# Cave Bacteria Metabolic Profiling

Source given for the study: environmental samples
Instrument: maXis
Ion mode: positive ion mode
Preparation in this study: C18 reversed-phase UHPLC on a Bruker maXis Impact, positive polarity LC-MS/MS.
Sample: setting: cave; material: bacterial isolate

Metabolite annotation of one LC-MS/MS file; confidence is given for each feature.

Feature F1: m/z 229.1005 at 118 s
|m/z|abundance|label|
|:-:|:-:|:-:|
|77.046|62||
|84.043|61|C4H6NO+|
|120.082|59||
|125.071|999|C6H9N2O+|
|126.075|111||
|130.063|117||
|130.097|100||
|131.062|50||
|131.087|54||
|137.105|61||
|143.072|71||
|147.112|50|C6H15N2O2+|
|153.102|374|C8H13N2O+|
|154.104|53||
|156.058|54||
|158.061|82||
|158.095|127||
|163.088|50|C9H11N2O+|
|165.097|72||
|167.071|91||
|168.085|58|C9H14NS+|
|176.109|57||
|181.096|791|C9H13N2O2+|
|183.109|76||
|183.152|63||
|191.113|52||
|197.169|52||
|210.115|50||
What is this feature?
Ion C10H17N2O2S+, likely [M+H]+ of C10H16N2O2S; structure open.
Ranked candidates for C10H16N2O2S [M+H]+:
- cyclo(methionylpropyl), CSCCC1NC(=O)C2CCCN2C1=O (0.41)
- none of these (0.59)

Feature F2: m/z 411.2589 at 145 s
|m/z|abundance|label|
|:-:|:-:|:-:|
|84.080|42|C5H10N+|
|102.054|34||
|110.072|190|C5H8N3+|
|116.070|210|C5H10NO2+|
|129.101|152|C6H13N2O+|
|136.076|40|C8H10NO+|
|156.079|37||
|171.149|79|C9H19N2O+|
|182.089|32||
|187.106|36||
|197.127|48||
|213.124|999|C10H17N2O3+|
|214.127|115||
|215.137|56|C10H19N2O3+|
|235.118|53|C11H15N4O2+|
|244.130|32||
|251.149|33||
|294.156|35||
|312.188|50||
Annotation?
Ion C20H35N4O5+, likely [M+H]+ of C20H34N4O5; structure open. Likely class: Polypeptides.
Ranked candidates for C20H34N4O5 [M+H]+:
- CC(C)C(N)C(=O)NC(C(=O)N1CCCC1C(=O)N1CCCC1C(=O)O)C(C)C (0.48)
- none of these (0.52)

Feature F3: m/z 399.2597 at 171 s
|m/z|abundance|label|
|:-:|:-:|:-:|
|143.118|160|C7H15N2O+|
|183.150|82|C10H19N2O+|
|229.156|999|C11H21N2O3+|
|230.158|110||
Best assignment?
Ion C19H35N4O5+, likely [M+H]+ of C19H34N4O5; structure open.
Ranked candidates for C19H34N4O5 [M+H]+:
- CCC(C)C(NC(=O)C1CCCN1C(=O)C(NC(=O)C(C)N)C(C)C)C(=O)O (0.18)
- none of these (0.82)

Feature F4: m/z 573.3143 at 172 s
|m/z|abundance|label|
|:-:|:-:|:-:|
|112.087|92|C5H10N3+|
|120.081|127|C8H10N+|
|127.087|56|C6H11N2O+|
|136.076|91|C8H10NO+|
|155.083|166|C7H11N2O2+|
|157.108|111|C6H13N4O+|
|169.109|175|C7H13N4O+|
|181.097|54||
|183.149|72|C10H19N2O+|
|197.104|185||
|215.138|69||
|217.132|297||
|226.118|96|C10H16N3O3+|
|229.154|92||
|230.113|134||
|245.128|195||
|286.176|61||
|314.170|74||
|331.161|196||
|413.230|103||
|428.214|333||
|429.217|56||
|430.257|52||
|459.236|55|C22H31N6O5+|
|476.262|108|C22H34N7O5+|
|556.287|151|C27H38N7O6+|
|557.292|58||
|573.315|999|C27H41N8O6+ precursor|
Which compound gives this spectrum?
Ion C27H41N8O6+, likely [M+H]+ of C27H40N8O6; structure open. Likely class: Polypeptides.

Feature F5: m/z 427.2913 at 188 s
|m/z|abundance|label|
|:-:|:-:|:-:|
|86.097|105|C5H12N+|
|98.060|52|C5H8NO+|
|102.055|43|C4H8NO2+|
|116.071|207|C5H10NO2+|
|126.054|71|C6H8NO2+|
|127.087|53|C6H11N2O+|
|129.103|32||
|148.061|44|C5H10NO4+|
|155.082|168|C7H11N2O2+|
|169.134|896|C9H17N2O+|
|170.138|122||
|183.150|783|C10H19N2O+|
|184.153|105||
|185.164|54|C10H21N2O+|
|186.123|49|C8H16N3O2+|
|197.129|457|C10H17N2O2+|
|198.132|69||
|211.145|999|C11H19N2O2+|
|212.147|140||
|215.140|332|C10H19N2O3+|
|216.141|46||
|256.129|52|C11H18N3O4+|
|284.124|199|C12H18N3O5+|
|310.212|162|C16H28N3O3+|
|311.216|35||
|312.192|82|C15H26N3O4+|
|397.209|31||
|425.274|53||
Which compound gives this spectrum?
Ion C21H39N4O5+, likely [M+H]+ of C21H38N4O5; structure open. Likely class: Polypeptides.
Ranked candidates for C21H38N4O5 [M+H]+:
- CC(C)CC(NC(=O)C(N)C(C)C)C(=O)N1CCCC1C(=O)NC(C(=O)O)C(C)C (0.23)
- CCC(C)C(NC(=O)C(N)C(C)C)C(=O)N1CCCC1C(=O)NC(C(=O)O)C(C)C (in silico) (0.09)
- none of these (0.68)

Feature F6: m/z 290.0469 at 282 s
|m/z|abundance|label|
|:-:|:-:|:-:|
|105.031|94||
|110.070|97||
|120.082|56||
|130.059|68||
|132.044|57|C8H6NO+|
|133.026|61||
|145.049|66||
|160.039|237|C9H6NO2+|
|167.059|78||
|185.130|60||
|189.002|56||
|198.041|77||
|199.017|178||
|200.066|66||
|201.035|56||
|210.056|67||
|211.061|114||
|212.071|55|C13H10NO2+|
|216.011|713|C11H6NO2S+|
|217.018|210||
|227.017|91|C13H7O2S+|
|228.018|59||
|229.021|62||
|230.024|66||
|244.042|999|C13H10NO2S+|
|245.046|95||
|275.083|56||
|290.048|62|C14H12NO4S+ precursor|
Annotation?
Ion C14H12NO4S+, likely [M+H]+ of C14H11NO4S; structure open. Likely class: Naphthalenes.
Ranked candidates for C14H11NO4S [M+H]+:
- O=C1C2=C(SCCC(C(=O)O)N2)C(=O)c2ccccc21 (in silico) (0.20)
- none of these (0.80)

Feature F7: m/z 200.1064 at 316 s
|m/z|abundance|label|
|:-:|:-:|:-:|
|77.039|38||
|87.010|32||
|102.085|35||
|104.053|36||
|106.066|126|C7H8N+|
|107.073|131||
|108.043|139|C6H6NO+|
|109.052|999||
|110.055|108||
|114.953|32||
|116.083|34||
|131.062|30||
|138.967|33||
|143.070|34||
|153.066|42||
|154.066|32||
|155.067|58||
|156.080|35||
|164.067|32||
|165.043|31||
|165.068|56|C13H9+|
|170.097|41|C12H12N+|
|181.066|42||
|182.097|33||
|183.064|40||
|185.082|76||
|198.097|70||
|200.107|198|C13H14NO+ precursor|
What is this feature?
Ion C13H14NO+, likely [M+H]+ of C13H13NO; structure open. Likely class: Benzene and substituted derivatives.

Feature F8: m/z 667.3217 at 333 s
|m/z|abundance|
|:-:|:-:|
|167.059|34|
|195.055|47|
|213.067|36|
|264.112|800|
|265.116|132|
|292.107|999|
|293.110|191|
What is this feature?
No confident match or formula.

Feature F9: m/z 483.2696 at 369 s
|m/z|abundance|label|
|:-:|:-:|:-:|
|93.070|36||
|95.085|45|C7H11+|
|97.104|74||
|98.983|83|H4O4P+|
|107.085|45|C8H11+|
|121.101|54|C9H13+|
|135.117|68|C10H15+|
|155.010|115|C3H8O5P+|
|173.020|79|C3H10O6P+|
|219.211|56|C16H27+|
|237.220|45|C16H29O+|
|311.257|999|C19H35O3+|
|312.260|227||
Annotation?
Ion C22H44O9P+, likely [M+H]+ of C22H43O9P; structure open. Likely class: Glycerophospholipids.

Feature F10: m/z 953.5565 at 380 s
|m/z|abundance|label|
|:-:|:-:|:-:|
|146.001|160|C4H5NO3P+|
|164.006|175||
|193.200|129||
|195.000|135||
|196.064|120||
|201.126|159||
|230.116|155||
|314.350|177||
|325.274|317||
|326.267|181||
|329.212|267||
|333.197|194||
|334.199|149||
|394.194|123||
|445.229|440||
|446.240|147||
|488.274|999||
|489.283|267||
|510.255|184||
|517.298|170||
|526.079|136||
|537.713|120||
|560.329|157||
|567.793|127||
|631.156|122||
|697.288|125|C27H52N2NaO13P2+|
|814.279|127||
|909.192|123||
Which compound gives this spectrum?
[2M+Na]+ of LPE 17:1, C22H44NO7P. Another ion of the same compound would help confirm this.

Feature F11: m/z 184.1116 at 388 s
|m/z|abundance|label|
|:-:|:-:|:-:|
|91.055|358|C7H7+|
|92.053|214||
|93.059|544||
|95.053|108||
|96.081|122|C6H10N+|
|97.943|133||
|100.928|128||
|104.049|115|C7H6N+|
|106.065|752|C7H8N+|
|107.071|999||
|108.073|220||
|109.991|133||
|114.087|164||
|115.054|232|C9H7+|
|116.974|261||
|129.972|112||
|138.050|149||
|151.053|117||
|160.054|149||
|165.066|140||
|165.107|130||
|167.072|128||
|168.080|160|C12H10N+|
|169.088|805||
|170.058|135||
|170.094|119||
|182.083|140||
|184.112|441|C13H14N+ precursor|
Identity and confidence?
Ion C13H14N+, likely [M+H]+ of C13H13N; structure open.

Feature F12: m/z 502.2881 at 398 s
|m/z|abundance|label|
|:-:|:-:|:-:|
|120.967|52|C2H2O4P+|
|138.972|30||
|176.990|62||
|195.002|135||
|339.287|315||
|340.292|82||
|379.280|81|C21H40NaO4+|
|380.285|47||
|441.235|179|C21H39NaO6P+|
|442.235|37||
|459.247|999|C21H41NaO7P+|
|459.318|38||
|460.250|215||
|461.252|82||
|475.204|35||
|502.290|124|C23H46NNaO7P+ precursor|
Annotation?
C23H46NO7P, [M+Na]+: LPE 18:1 or an isomer (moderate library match). Belongs to lysophosphatidylethanolamine.

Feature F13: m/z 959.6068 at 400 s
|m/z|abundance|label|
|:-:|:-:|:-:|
|133.865|66||
|159.077|58|C6H11N2O3+|
|199.986|67|C3H8NO5P2+|
|225.882|57||
|230.114|57|C7H21NO5P+|
|265.258|62||
|308.295|64|C20H38NO+|
|337.200|62||
|337.233|57||
|339.287|685|C21H39O3+|
|340.290|171||
|341.303|71|C21H41O3+|
|407.184|78||
|419.253|62||
|422.843|62||
|462.297|243||
|476.212|59||
|480.305|999||
|481.309|256||
|482.304|64||
|518.287|59||
|520.268|78||
|524.272|60||
|542.217|62|C18H42NO13P2+|
|581.166|62||
|661.899|65||
|711.999|60||
|779.603|82||
Best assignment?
Ion formula C46H93N2O14P2+; adduct and structure open. Likely class: Glycerophospholipids.

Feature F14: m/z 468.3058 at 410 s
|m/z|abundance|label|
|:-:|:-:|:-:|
|59.031|91||
|80.059|141||
|109.069|113||
|109.109|125||
|111.113|93||
|121.101|88|C9H13+|
|144.034|96||
|150.050|88||
|155.014|116||
|204.071|108||
|215.138|146||
|225.106|99||
|227.186|101||
|229.105|107||
|236.991|98||
|258.882|94||
|262.010|96||
|276.117|90||
|296.295|205|C19H38NO+|
|298.309|96|C19H40NO+|
|303.076|93||
|309.194|104||
|325.270|181|C20H37O3+|
|326.285|98||
|327.289|999|C20H39O3+|
|328.247|153|C18H34NO4+|
|328.292|282||
|440.299|98||
What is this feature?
lysophosphatidylethanolamine; LPE 17:0; C22H46NO7P; [M+H]+. The spectrum gives chain length, not branching or attachment site.
